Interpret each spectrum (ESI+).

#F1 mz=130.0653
strong (>30%): 77.038 [C6H5+] 51.023 [C4H3+]
medium (5-30%): 58.065 59.068 75.019 63.023 [C5H3+] 115.051
weak (<5%): 79.055 78.041 117.069
Result: Ion formula C9H8N+; adduct and structure open. It comes off at 1.8 min.

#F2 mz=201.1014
strong (>30%): 201.101 [C12H13N2O+ (precursor)] 91.055 [C7H7+]
medium (5-30%): 123.053 95.060 [C5H7N2+] 124.057 79.057 131.073
weak (<5%): 165.069 115.054 [C9H7+] 95.086
Result: Likely formula C12H12N2O ([M+H]+, ion C12H13N2O+). It comes off at 1.8 min.
Chance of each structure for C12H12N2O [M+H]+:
- 2-Amino-3-benzyloxypyridine, Nc1ncccc1OCc1ccccc1 0.43
- something else 0.57

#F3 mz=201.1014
strong (>30%): 91.055 [C7H7+] 131.056
medium (5-30%): 55.053 [C4H7+] 119.077 116.062 102.046 68.048 [C4H6N+] 129.066 71.059 [C3H7N2+] 54.032
Result: Likely formula C12H12N2O ([M+H]+, ion C12H13N2O+). It comes off at 1.9 min.
Chance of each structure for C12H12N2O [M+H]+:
- 2-Amino-3-benzyloxypyridine, Nc1ncccc1OCc1ccccc1 0.43
- something else 0.57

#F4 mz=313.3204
strong (>30%): 57.069 [C4H9+] 71.085 [C5H11+]
medium (5-30%): 95.084 [C7H11+] 85.104 58.072 86.095 [C5H12N+] 68.998 72.087 69.068 [C5H9+] 311.244
Result: Likely formula C19H40N2O ([M+H]+, ion C19H41N2O+). It comes off at 2.2 min.
Chance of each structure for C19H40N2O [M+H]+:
- octadecylurea, CCCCCCCCCCCCCCCCCCNC(N)=O 0.20
- N-[3-(dimethylamino)propyl]tetradecanamide, CCCCCCCCCCCCCC(=O)NCCCN(C)C 0.05
- something else 0.75

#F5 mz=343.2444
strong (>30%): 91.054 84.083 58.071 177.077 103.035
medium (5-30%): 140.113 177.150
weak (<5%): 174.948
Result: Unknown. It comes off at 2.2 min.

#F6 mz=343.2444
strong (>30%): 163.110 246.116 149.056 69.068 [C5H9+] 95.083 283.272 241.042
medium (5-30%): 79.055 [C6H7+] 218.153 237.069
Result: Likely formula C17H36O5 ([M+Na]+, ion C17H36NaO5+). Class: Organooxygen compounds. Another ion of the same compound would help confirm this. It comes off at 2.3 min.

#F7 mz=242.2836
strong (>30%): 242.283 [C16H36N+ (precursor)]
medium (5-30%): 57.069 [C4H9+] 71.084 [C5H11+] 85.100 [C6H13+] 58.073
weak (<5%): 83.084 [C6H11+] 217.168
Result: Ion formula C16H36N+; adduct and structure open. Class: Organonitrogen compounds. It comes off at 2.6 min.

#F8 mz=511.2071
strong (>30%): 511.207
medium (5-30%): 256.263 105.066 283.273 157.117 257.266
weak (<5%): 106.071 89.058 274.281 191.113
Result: Unassigned. It comes off at 2.7 min.

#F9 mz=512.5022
strong (>30%): 283.262 [C18H35O2+] 88.074 [C4H10NO+] 256.261 [C16H34NO+] 274.272 [C16H36NO2+]
medium (5-30%): 71.087 70.066 [C4H8N+] 57.068 [C4H9+] 85.100 [C6H13+] 275.280 485.265
Result: Ion formula C32H66NO3+; adduct and structure open. It comes off at 2.9 min.

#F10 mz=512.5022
strong (>30%): 512.505 [C32H66NO3+ (precursor)]
medium (5-30%): 256.261 [C16H34NO+] 283.261 [C18H35O2+]
weak (<5%): 284.267 274.269 285.267 88.073 311.301 102.089 59.047
Result: Ion formula C32H66NO3+; adduct and structure open. It comes off at 3.1 min.

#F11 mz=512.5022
strong (>30%): 512.505 [C32H66NO3+ (precursor)]
medium (5-30%): 283.262 [C18H35O2+] 256.264 [C16H34NO+]
weak (<5%): 284.268 88.074 [C4H10NO+] 103.095 81.073 481.159 228.235 57.071
Result: Ion formula C32H66NO3+; adduct and structure open. It comes off at 3.2 min.

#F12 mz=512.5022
strong (>30%): 512.503 [C32H66NO3+ (precursor)]
medium (5-30%): 283.261 [C18H35O2+] 256.261 [C16H34NO+] 257.265
weak (<5%): 274.271 [C16H36NO2+] 102.094 284.260 [C17H34NO2+] 229.236 285.265 88.076
Result: Ion formula C32H66NO3+; adduct and structure open. Class: Fatty Acyls. It comes off at 3.2 min.

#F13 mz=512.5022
strong (>30%): 256.263 [C16H34NO+] 283.262 [C18H35O2+] 88.077 [C4H10NO+]
medium (5-30%): 102.090 [C5H12NO+] 57.070 [C4H9+] 70.065 [C4H8N+] 284.263 71.086 [C5H11+] 257.267 274.275 [C16H36NO2+]
Result: Ion formula C32H66NO3+; adduct and structure open. It comes off at 3.2 min.

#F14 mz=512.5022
strong (>30%): 512.503 [C32H66NO3+ (precursor)]
medium (5-30%): 256.261 [C16H34NO+] 283.262 [C18H35O2+]
weak (<5%): 258.267 251.110 85.100 [C6H13+] 284.277 256.224 [C15H30NO2+] 102.091 [C5H12NO+] 67.052
Result: Ion formula C32H66NO3+; adduct and structure open. It comes off at 3.3 min.
Chance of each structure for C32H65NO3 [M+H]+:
- 2-[dodecyl(2-hydroxyethyl)amino]ethyl hexadecanoate, CCCCCCCCCCCCCCCC(=O)OCCN(CCO)CCCCCCCCCCCC 0.11
- something else 0.89

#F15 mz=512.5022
strong (>30%): 512.503 [C32H66NO3+ (precursor)]
medium (5-30%): 256.263 [C16H34NO+] 283.260 [C18H35O2+]
weak (<5%): 102.094 284.273 89.082 57.067 75.066 311.289 257.268
Result: Ion formula C32H66NO3+; adduct and structure open. It comes off at 3.3 min.

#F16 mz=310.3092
strong (>30%): 55.054 [C4H7+] 69.070 [C5H9+] 57.071 [C4H9+]
medium (5-30%): 95.087 83.086 [C6H11+] 79.052 71.084 67.053 [C5H7+] 86.057 78.044
Result: Ion formula C20H40NO+; adduct and structure open. It comes off at 3.3 min.

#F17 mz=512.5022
strong (>30%): 512.505 [C32H66NO3+ (precursor)]
medium (5-30%): 256.261 [C16H34NO+] 283.261 [C18H35O2+]
weak (<5%): 71.084 [C5H11+] 257.268 228.230 [C14H30NO+] 284.268 57.071 374.972 311.293 [C20H39O2+]
Result: Ion formula C32H66NO3+; adduct and structure open. It comes off at 3.3 min.

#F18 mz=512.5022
strong (>30%): 512.504 [C32H66NO3+ (precursor)]
medium (5-30%): 256.263 [C16H34NO+] 283.262 [C18H35O2+]
weak (<5%): 284.267 257.265 102.090 [C5H12NO+] 57.069 [C4H9+] 138.137 263.977 70.066 [C4H8N+]
Result: Ion formula C32H66NO3+; adduct and structure open. It comes off at 3.3 min.

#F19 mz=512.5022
strong (>30%): 283.262 [C18H35O2+] 256.263 [C16H34NO+] 88.076 57.069 [C4H9+]
medium (5-30%): 71.085 [C5H11+] 284.263 102.091 228.231 [C14H30NO+] 257.265 103.094
Result: Ion formula C32H66NO3+; adduct and structure open. Class: Fatty Acyls. It comes off at 3.3 min.

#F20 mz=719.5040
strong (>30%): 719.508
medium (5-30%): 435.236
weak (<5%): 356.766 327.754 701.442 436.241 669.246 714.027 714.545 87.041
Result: Not annotated. It comes off at 3.3 min.

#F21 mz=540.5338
strong (>30%): 540.536 [C34H70NO3+ (precursor)]
medium (5-30%): 256.261 [C16H34NO+] 311.293 [C20H39O2+] 284.289 283.260 [C18H35O2+]
weak (<5%): 88.073 285.300 70.064 [C4H8N+] 257.268 274.271 [C16H36NO2+]
Result: Ion formula C34H70NO3+; adduct and structure open. It comes off at 3.4 min.

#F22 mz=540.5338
strong (>30%): 256.263 [C16H34NO+] 283.262 [C18H35O2+] 311.297 284.295 [C18H38NO+] 88.076 [C4H10NO+]
medium (5-30%): 257.272 312.298 284.267 57.070 [C4H9+] 71.084 [C5H11+]
Result: Ion formula C34H70NO3+; adduct and structure open. It comes off at 3.4 min.

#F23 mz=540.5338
strong (>30%): 256.263 [C16H34NO+] 284.295 [C18H38NO+] 311.295 [C20H39O2+] 283.263 [C18H35O2+] 102.091 [C5H12NO+] 88.075 [C4H10NO+] 257.266
medium (5-30%): 312.294 71.086 [C5H11+] 57.070 [C4H9+]
Result: Ion formula C34H70NO3+; adduct and structure open. It comes off at 3.4 min.

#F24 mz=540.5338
strong (>30%): 540.534 [C34H70NO3+ (precursor)]
medium (5-30%): 256.263 [C16H34NO+] 311.290 [C20H39O2+] 284.295 [C18H38NO+]
weak (<5%): 283.259 285.296 88.072 284.260 83.087 [C6H11+] 125.093
Result: Ion formula C34H70NO3+; adduct and structure open. It comes off at 3.5 min.

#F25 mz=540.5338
strong (>30%): 311.292 [C20H39O2+] 256.264 [C16H34NO+] 284.293 [C18H38NO+] 283.260 [C18H35O2+] 88.075 [C4H10NO+] 285.296 312.295 102.090 [C5H12NO+]
medium (5-30%): 57.070 [C4H9+] 257.267
Result: Ion formula C34H70NO3+; adduct and structure open. It comes off at 3.5 min.

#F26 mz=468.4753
strong (>30%): 230.245 [C14H32NO+] 468.476 [C30H62NO2+ (precursor)]
medium (5-30%): 212.236 [C14H30N+] 231.248 283.262 [C18H35O2+] 184.206 [C12H26N+]
weak (<5%): 202.217 213.237 85.100 71.084
Result: Likely formula C30H61NO2 ([M+H]+, ion C30H62NO2+). Class: Fatty Acyls. It comes off at 3.5 min.

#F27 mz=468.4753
strong (>30%): 230.247 [C14H32NO+] 57.070 [C4H9+]
medium (5-30%): 212.236 [C14H30N+] 62.061 [C2H8NO+] 231.250 202.216 [C12H28NO+] 71.085 [C5H11+] 85.101 [C6H13+] 95.084 [C7H11+] 283.266
Result: Likely formula C30H61NO2 ([M+H]+, ion C30H62NO2+). Class: Fatty Acyls. It comes off at 3.5 min.

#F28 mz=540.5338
strong (>30%): 540.534 [C34H70NO3+ (precursor)]
medium (5-30%): 256.261 [C16H34NO+] 311.293 [C20H39O2+] 284.293 [C18H38NO+] 283.264 [C18H35O2+]
weak (<5%): 57.069 [C4H9+] 285.290 257.272 313.310 [C20H41O2+] 312.302
Result: Ion formula C34H70NO3+; adduct and structure open. It comes off at 3.6 min.

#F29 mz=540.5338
strong (>30%): 256.263 [C16H34NO+] 311.292 [C20H39O2+] 284.291 [C18H38NO+] 283.263 [C18H35O2+] 88.075 [C4H10NO+] 312.296 57.070 [C4H9+] 71.084 [C5H11+]
medium (5-30%): 284.266 70.065 [C4H8N+]
Result: Ion formula C34H70NO3+; adduct and structure open. It comes off at 3.6 min.

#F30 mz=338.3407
strong (>30%): 57.070 [C4H9+] 55.054 [C4H7+] 69.070 [C5H9+]
medium (5-30%): 86.096 [C5H12N+] 81.071 [C6H9+] 67.054 [C5H7+] 97.063 83.084 [C6H11+] 86.060 [C4H8NO+] 71.084 [C5H11+]
Result: Likely formula C22H43NO ([M+H]+, ion C22H44NO+). Class: Fatty Acyls. It comes off at 3.7 min.

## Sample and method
Sample origin: Antarctic bacteria
Acquired on: Agilent QTOF
Study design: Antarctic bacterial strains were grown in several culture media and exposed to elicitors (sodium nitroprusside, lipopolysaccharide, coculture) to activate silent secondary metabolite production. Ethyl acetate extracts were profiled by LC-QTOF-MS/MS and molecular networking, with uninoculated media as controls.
Treatment: untreated control
Medium: M1
Study: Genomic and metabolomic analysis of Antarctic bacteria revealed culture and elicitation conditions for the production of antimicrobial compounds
